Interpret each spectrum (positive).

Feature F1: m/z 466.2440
strong (>30%): 137.0593 167.0704 [C9H11O3+] 193.0856 [C11H13O3+]
medium (5-30%): 131.0495 [C9H7O+] 133.0636 138.0632 163.0745 [C10H11O2+] 168.0752 175.0749 [C11H11O2+] 177.0901 [C11H13O2+] 194.0882 207.1024 [C12H15O3+] 217.1219 [C14H17O2+] 371.1849 [C22H27O5+]
weak (<5%): 151.0751 [C9H11O2+] 161.0597 [C10H9O2+] 185.0960 [C13H13O+] 218.1278
-> Ion C24H36NO8+, likely [M+NH4]+ of C24H32O8; structure open. Class: Diarylheptanoids. tR 318 s.
Ranked candidates for C24H32O8 [M+NH4]+: COc1cc(CCC(CC(O)CCc2cc(OC)c(O)c(OC)c2)OC(C)=O)ccc1O (in silico) (7%); COc1cc(CCC(O)CC(CCc2cc(OC)c(O)c(OC)c2)OC(C)=O)ccc1O (in silico) (3%); none of these (90%)

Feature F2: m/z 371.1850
strong (>30%): 137.0590 193.0850 [C11H13O3+]
medium (5-30%): 107.0475 123.0436 [C7H7O2+] 131.0501 151.0764 153.0538 [C8H9O3+] 161.0597 [C10H9O2+] 163.0755 [C10H11O2+] 167.0698 [C9H11O3+] 175.0757 [C11H11O2+] 177.0527 177.0882 179.0672 189.0882 207.0700 207.1005 [C12H15O3+] 217.1199
-> Composition C22H27O5+; not identified further. tR 318 s.

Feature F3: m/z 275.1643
strong (>30%): 143.0488 [C10H7O+] 175.0754 [C11H11O2+]
medium (5-30%): 115.0549 [C9H7+] 131.0485 [C9H7O+] 137.0599 141.0709 144.0522 145.0636 155.0843 160.0511 [C10H8O2+•] 161.0601 [C10H9O2+] 163.0750 [C10H11O2+] 169.0653 176.0788 187.0753 [C12H11O2+] 201.0882 257.1541 [C17H21O2+] 275.1642 [C17H23O3+ precursor]
-> Composition C17H23O3+; not identified further. tR 321 s.

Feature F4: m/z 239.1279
strong (>30%): 95.0495 [C6H7O+] 123.0436 [C7H7O2+] 137.0598 165.0546 [C9H9O3+] 165.1276 [C11H17O+]
medium (5-30%): 79.0547 [C6H7+] 81.0702 [C6H9+] 91.0557 99.0083 [C4H3O3+] 105.0457 105.0704 [C8H9+] 109.0647 [C7H9O+] 119.0491 [C8H7O+] 121.0650 [C8H9O+] 133.0653 [C9H9O+] 147.0440 147.1168 [C11H15+] 221.1182
-> Ion C13H19O4+, likely [M+H]+ of C13H18O4; structure open. tR 321 s.

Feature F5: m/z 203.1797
strong (>30%): 105.0698 [C8H9+] 119.0853 [C9H11+] 133.0998 145.1008 [C11H13+] 147.1168 [C11H15+] 203.1792 [C15H23+ precursor]
medium (5-30%): 81.0718 91.0533 [C7H7+] 93.0683 95.0875 107.0859 [C8H11+] 109.1010 [C8H13+] 117.0698 [C9H9+] 121.1002 [C9H13+] 131.0838 148.1200 159.1181 161.1327 [C12H17+]
-> Composition C15H23+; not identified further. tR 321 s.

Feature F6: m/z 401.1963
strong (>30%): 137.0592
medium (5-30%): 131.0512 138.0643 163.0762 [C10H11O2+] 177.0914 [C11H13O2+] 193.0856 [C11H13O3+] 217.1232 388.2266
weak (<5%): 103.0555 109.1023 123.0425 151.0775 161.0544 175.0752 [C11H11O2+] 176.0841 185.0967 [C13H13O+] 203.1078 253.0869
-> Composition C23H29O6+; not identified further. Class: Diarylheptanoids. tR 323 s.
Ranked candidates for C23H30O7 [M+H-H2O]+: COc1cc(CCC(O)CC(CCc2ccc(O)c(OC)c2)OC(C)=O)ccc1O (15%); none of these (85%)

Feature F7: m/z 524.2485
strong (>30%): 153.0540 [C8H9O3+] 167.0699 [C9H11O3+] 179.0700 [C10H11O3+] 193.0851 [C11H13O3+]
medium (5-30%): 137.0602 147.0435 [C9H7O2+] 168.0727 180.0722 194.0888 207.0992 233.1176 [C14H17O3+] 247.1317 387.1808 [C22H27O6+] 388.1849 409.1593 469.1818
weak (<5%): 133.0640 [C9H9O+] 163.0758 [C10H11O2+]
-> Composition C26H38NO10+; not identified further. tR 326 s.

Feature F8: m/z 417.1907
strong (>30%): 137.0595 153.0547 [C8H9O3+] 179.0699 [C10H11O3+]
medium (5-30%): 131.0490 [C9H7O+] 138.0627 147.0437 [C9H7O2+] 154.0571 161.0603 [C10H9O2+] 163.0751 [C10H11O2+] 175.0755 [C11H11O2+] 180.0735 193.0862 [C11H13O3+] 217.1226 [C14H17O2+]
weak (<5%): 167.0702 [C9H11O3+] 176.0830 177.0902 [C11H13O2+] 185.0970 195.1013
-> Composition C23H29O7+; not identified further. tR 331 s.

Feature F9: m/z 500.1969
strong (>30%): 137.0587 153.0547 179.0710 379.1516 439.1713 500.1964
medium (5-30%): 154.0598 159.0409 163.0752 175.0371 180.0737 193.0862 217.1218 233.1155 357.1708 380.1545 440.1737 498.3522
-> Unknown. tR 332 s.

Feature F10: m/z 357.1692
strong (>30%): 137.0594 153.0548 [C8H9O3+] 163.0749 [C10H11O2+] 179.0701 [C10H11O3+]
medium (5-30%): 131.0488 [C9H7O+] 133.0637 138.0626 147.0433 [C9H7O2+] 151.0755 [C9H11O2+] 161.0583 165.0917 [C10H13O2+] 167.0701 [C9H11O3+] 177.0908 [C11H13O2+] 180.0730 193.0854 [C11H13O3+] 217.1225 [C14H17O2+] 271.0969 [C16H15O4+] 357.1689 [C21H25O5+ precursor]
-> Composition C21H25O5+; not identified further. tR 332 s.

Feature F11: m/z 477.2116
strong (>30%): 137.0595 153.0543 [C8H9O3+] 163.0753 [C10H11O2+] 179.0702 [C10H11O3+]
medium (5-30%): 131.0489 [C9H7O+] 138.0628 147.0440 [C9H7O2+] 154.0581 164.0788 175.0748 [C11H11O2+] 177.0908 [C11H13O2+] 180.0739 185.0966 [C13H13O+] 193.0861 [C11H13O3+] 217.1224 [C14H17O2+] 233.1171 [C14H17O3+] 357.1696 [C21H25O5+]
weak (<5%): 207.1013 [C12H15O3+]
-> Ion C25H33O9+, likely [M+H]+ of C25H32O9; structure open. Class: Diarylheptanoids. tR 333 s.
Ranked candidates for C25H32O9 [M+H]+: COc1cc(CCC(CC(CCc2cc(O)c(O)c(OC)c2)OC(C)=O)OC(C)=O)ccc1O (46%); none of these (54%)

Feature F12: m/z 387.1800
strong (>30%): 123.0437 [C7H7O2+] 137.0594 163.0749 [C10H11O2+]
medium (5-30%): 131.0487 [C9H7O+] 138.0624 149.0597 [C9H9O2+] 177.0900 [C11H13O2+] 203.1066 [C13H15O2+]
weak (<5%): 103.0535 122.0354 124.0485 145.0642 [C10H9O+] 157.1015 161.0588 [C10H9O2+] 164.0779 167.0700 185.0954 217.1210
-> Composition C22H27O6+; not identified further. tR 333 s.
Ranked candidates: COc1cc(CCC(C=CCCc2ccc(O)c(O)c2)OC(C)=O)ccc1O as [M+H]+ (in silico) (9%); COc1cc(CCC(CC(O)CCc2ccc(O)c(O)c2)OC(C)=O)ccc1O as [M+H-H2O]+ (in silico) (3%); none of these (88%)

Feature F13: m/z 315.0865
strong (>30%): 315.0862 [C17H15O6+ precursor]
medium (5-30%): 137.0589 223.0602 [C11H11O5+]
weak (<5%): 103.0541 [C8H7+] 107.0482 [C7H7O+] 131.0490 [C9H7O+] 148.0515 [C9H8O2+•] 152.0450 163.0748 [C10H11O2+] 176.0484 179.0317 180.0423 [C9H8O4+•] 181.0495 [C9H9O4+] 197.0581 224.0619 272.1043 273.0767 287.0929
-> Composition C17H15O6+; not identified further. tR 335 s.

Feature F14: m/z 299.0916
strong (>30%): 137.0594
medium (5-30%): 103.0545 [C8H7+] 131.0488 [C9H7O+] 138.0625 145.0648 [C10H9O+] 163.0751 [C10H11O2+] 177.0911 299.0909 [C17H15O5+ precursor]
weak (<5%): 117.0694 122.0361 132.0519 164.0790
-> Composition C17H15O5+; not identified further. tR 335 s.

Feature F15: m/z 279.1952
strong (>30%): 131.0491 [C9H7O+] 137.0593
medium (5-30%): 103.0543 [C8H7+] 117.0696 [C9H9+] 122.0373 138.0633 145.0642 [C10H9O+] 163.0746 [C10H11O2+] 177.0901 [C11H13O2+]
weak (<5%): 95.0857 132.0516 164.0791
-> Composition C17H27O3+; not identified further. Class: Phenols. tR 336 s.
Ranked candidates: Paradol, CCCCCCCC(=O)CCc1ccc(O)c(OC)c1 as [M+H]+ (34%); 1-(4-hydroxy-3-methoxyphenyl)decan-5-one, CCCCCC(=O)CCCCc1ccc(O)c(OC)c1 as [M+H]+ (11%); [6]-Gingerdiol, CCCCCC(O)CC(O)CCc1ccc(O)c(OC)c1 as [M+H-H2O]+ (8%); none of these (47%)

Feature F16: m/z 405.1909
strong (>30%): 167.0703 [C9H11O3+] 201.0906 [C13H13O2+]
medium (5-30%): 107.0488 [C7H7O+] 123.0438 [C7H7O2+] 137.0592 145.0999 155.0707 [C8H11O3+] 158.0718 163.0752 [C10H11O2+] 168.0734 173.0958 [C12H13O+] 181.0502 [C9H9O4+] 181.0859 [C10H13O3+] 183.0659 [C9H11O4+] 195.1014 [C11H15O3+] 219.1005 [C13H15O3+] 233.1168 [C14H17O3+] 251.1272 [C14H19O4+]
-> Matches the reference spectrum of Fragransin B2. Formula C22H28O7, ion [M+H]+, structure COc1cc(C2OC(c3cc(OC)c(O)c(OC)c3)C(C)C2C)cc(OC)c1O. tR 336 s.

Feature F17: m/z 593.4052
strong (>30%): 137.0594 163.0750 [C10H11O2+] 261.1848 [C17H25O2+]
medium (5-30%): 138.0626 164.0785 177.0908 [C11H13O2+] 262.1883 279.1954 [C17H27O3+]
weak (<5%): 131.0493 [C9H7O+] 178.0940 191.1063 207.1379 229.1577 297.2056
-> Composition C34H57O8+; not identified further. tR 336 s.
Ranked candidates for C17H28O4 [2M+H]+: [6]-Gingerdiol, CCCCCC(O)CC(O)CCc1ccc(O)c(OC)c1 (30%); 1-(3-hydroxy-4-methoxyphenyl)decane-3,5-diol, CCCCCC(O)CC(O)CCc1ccc(OC)c(O)c1 (4%); none of these (66%)

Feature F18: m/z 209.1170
strong (>30%): 153.0543 [C8H9O3+] 168.0780 [C9H12O3+•]
medium (5-30%): 91.0545 [C7H7+] 103.0543 [C8H7+] 110.0360 [C6H6O2+•] 119.0490 [C8H7O+] 125.0592 [C7H9O2+] 131.0484 [C9H7O+] 133.0644 [C9H9O+] 147.0435 [C9H7O2+] 151.0753 [C9H11O2+] 154.0579 163.0748 [C10H11O2+] 179.0699 [C10H11O3+] 194.0937 [C11H14O3+•]
weak (<5%): 93.0335 [C6H5O+] 105.0695 161.0594
-> Ion C12H17O3+, likely [M+H]+ of C12H16O3; structure open. Class: Phenol ethers. tR 348 s.
Ranked candidates for C12H16O3 [M+H]+: Elemicin, C=CCc1cc(OC)c(OC)c(OC)c1 (55%); gamma-Asarone, C=CCc1cc(OC)c(OC)cc1OC (20%); none of these (25%)

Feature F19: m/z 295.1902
strong (>30%): 137.0594
medium (5-30%): 138.0629 145.0281 [C9H5O2+] 145.0649 [C10H9O+] 177.0541
weak (<5%): 117.0340 117.0702 122.0364 131.0494 149.0592 177.0907 [C11H13O2+] 179.0705
-> Ion C17H27O4+, likely [M+H]+ of C17H26O4; structure open. tR 348 s.
Ranked candidates for C17H26O4 [M+H]+: 6-Gingerol, CCCCCC(O)CC(=O)CCc1ccc(O)c(OC)c1 (20%); none of these (80%)

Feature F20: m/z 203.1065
strong (>30%): 143.0853 [C11H11+] 145.0647 [C10H9O+] 173.0595 [C11H9O2+] 188.0830 [C12H12O2+•]
medium (5-30%): 128.0617 [C10H8+•] 129.0672 146.0682 155.0596 157.0642 [C11H9O+] 159.0800 [C11H11O+] 160.0879 [C11H12O+•] 171.0796 [C12H11O+] 172.0882 [C12H12O+•] 174.0627 189.0867 203.1062 [C13H15O2+ precursor]
weak (<5%): 117.0699 [C9H9+] 144.0887
-> Composition C13H15O2+; not identified further. tR 349 s.

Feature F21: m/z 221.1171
strong (>30%): 137.0593 145.0646 [C10H9O+] 188.0828 [C12H12O2+•]
medium (5-30%): 117.0690 [C9H9+] 122.0367 [C7H6O2+•] 128.0614 [C10H8+•] 138.0645 143.0859 [C11H11+] 151.0394 [C8H7O3+] 151.0742 162.0680 [C10H10O2+•] 165.0554 [C9H9O3+] 171.0806 [C12H11O+] 173.0593 [C11H9O2+] 174.0672 189.0897 203.1073 [C13H15O2+] 221.1178 [C13H17O3+ precursor]
-> Composition C13H17O3+; not identified further. tR 349 s.

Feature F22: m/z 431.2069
strong (>30%): 137.0597 167.0700 [C9H11O3+] 193.0860 [C11H13O3+]
medium (5-30%): 131.0494 [C9H7O+] 133.0643 [C9H9O+] 138.0621 161.0601 [C10H9O2+] 163.0758 [C10H11O2+] 168.0742 175.0763 194.0889 207.1014 [C12H15O3+] 217.1218 [C14H17O2+]
weak (<5%): 122.0377 164.0798 176.0850 177.0900 [C11H13O2+] 185.0962 [C13H13O+]
-> Composition C24H31O7+; not identified further. tR 354 s.

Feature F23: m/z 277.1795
strong (>30%): 145.0643 [C10H9O+] 162.0674 [C10H10O2+•] 177.0912 [C11H13O2+]
medium (5-30%): 115.0536 [C9H7+] 117.0693 [C9H9+] 137.0588 143.0476 146.0699 151.0755 [C9H11O2+] 160.0873 175.0748 [C11H11O2+] 178.0946 191.1066 [C12H15O2+]
weak (<5%): 159.0796 163.0724 165.0900 176.0808 189.0905 [C12H13O2+]
-> Composition C17H25O3+; not identified further. tR 355 s.

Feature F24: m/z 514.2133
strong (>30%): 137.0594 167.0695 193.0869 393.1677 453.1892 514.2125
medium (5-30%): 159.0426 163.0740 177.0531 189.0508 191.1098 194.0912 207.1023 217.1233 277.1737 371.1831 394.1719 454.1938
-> Unassigned. tR 356 s.

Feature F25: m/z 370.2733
strong (>30%): 286.1799 [C18H24NO2+] 370.2740 [C24H36NO2+ precursor]
medium (5-30%): 137.0595 200.1434 [C14H18N+] 218.1186 232.1326 [C14H18NO2+] 284.2375 [C20H30N+] 285.2404 287.1807
weak (<5%): 146.0966 [C10H12N+] 160.1121 [C11H14N+] 167.0710 172.1131 201.1484 216.1768 228.1749 [C16H22N+] 233.1380 242.1920
-> Composition C24H36NO2+; not identified further. tR 357 s.

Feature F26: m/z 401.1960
strong (>30%): 137.0594
medium (5-30%): 131.0488 [C9H7O+] 138.0627 163.0755 [C10H11O2+] 177.0909 [C11H13O2+] 217.1218 [C14H17O2+]
weak (<5%): 103.0549 122.0366 145.0637 151.0755 157.1018 164.0778 175.0755 176.0823 185.0961
-> Composition C23H29O6+; not identified further. tR 360 s.
Ranked candidates for C23H30O7 [M+H-H2O]+: COc1cc(CCC(O)CC(CCc2ccc(O)c(OC)c2)OC(C)=O)ccc1O (15%); none of these (85%)

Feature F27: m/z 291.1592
strong (>30%): 145.0280 [C9H5O2+] 177.0543 [C10H9O3+]
medium (5-30%): 117.0333 [C8H5O+] 137.0592 146.0306 149.0587 [C9H9O2+] 151.0753 [C9H11O2+] 177.0906 [C11H13O2+] 178.0570
weak (<5%): 89.0396 134.0335 146.0714 150.0625 191.1078
-> Ion C17H23O4+, likely [M+H]+ of C17H22O4; structure open. tR 362 s.
Ranked candidates for C17H22O4 [M+H]+: [6]-Dehydrogingerdione, CCCCCC(=O)CC(=O)C=Cc1ccc(O)c(OC)c1 (33%); none of these (67%)

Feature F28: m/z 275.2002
strong (>30%): 151.0752 [C9H11O2+] 177.0911 [C11H13O2+] 191.1064 [C12H15O2+]
medium (5-30%): 117.0708 121.0638 [C8H9O+] 136.0508 137.0603 145.0642 [C10H9O+] 146.0718 [C10H10O+•] 147.0799 [C10H11O+] 159.0800 [C11H11O+] 160.0875 [C11H12O+•] 162.0665 [C10H10O2+•] 165.0906 [C10H13O2+] 176.0843 178.0940 192.1091 275.1993 [C18H27O2+ precursor]
-> Composition C18H27O2+; not identified further. tR 362 s.
Ranked candidates for C18H28O3 [M+H-H2O]+: CCCCCCCC(O)C=Cc1ccc(OC)c(OC)c1 (in silico) (10%); none of these (90%)

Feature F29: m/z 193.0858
strong (>30%): 79.0550 [C6H7+] 91.0544 [C7H7+] 103.0539 [C8H7+] 105.0443 105.0699 [C8H9+] 107.0490 [C7H7O+] 118.0412 [C8H6O+•] 119.0489 [C8H7O+] 120.0559 121.0643 [C8H9O+] 122.0720 [C8H10O+•] 133.0648 [C9H9O+] 135.0436 [C8H7O2+] 150.0677 [C9H10O2+•]
medium (5-30%): 134.0711 148.0513 [C9H8O2+•] 149.0590 [C9H9O2+] 165.0911 [C10H13O2+]
-> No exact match. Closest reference: 3,4-Dimethoxycinnamic acid, COc1ccc(C=CC(=O)O)cc1OC ([M+H-H2O]+ 191.0703), shifted by +2.0157 (+H2). (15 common, 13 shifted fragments) That gives C11H13O3+. Treat the relationship as a lead only. tR 365 s.

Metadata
Source given for the study: food metagenome
MS platform: maXis
Material: food
Extract: ethanol-water
Method: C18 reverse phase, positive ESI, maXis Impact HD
Data set: GFOP - Food - Plate1-26;28
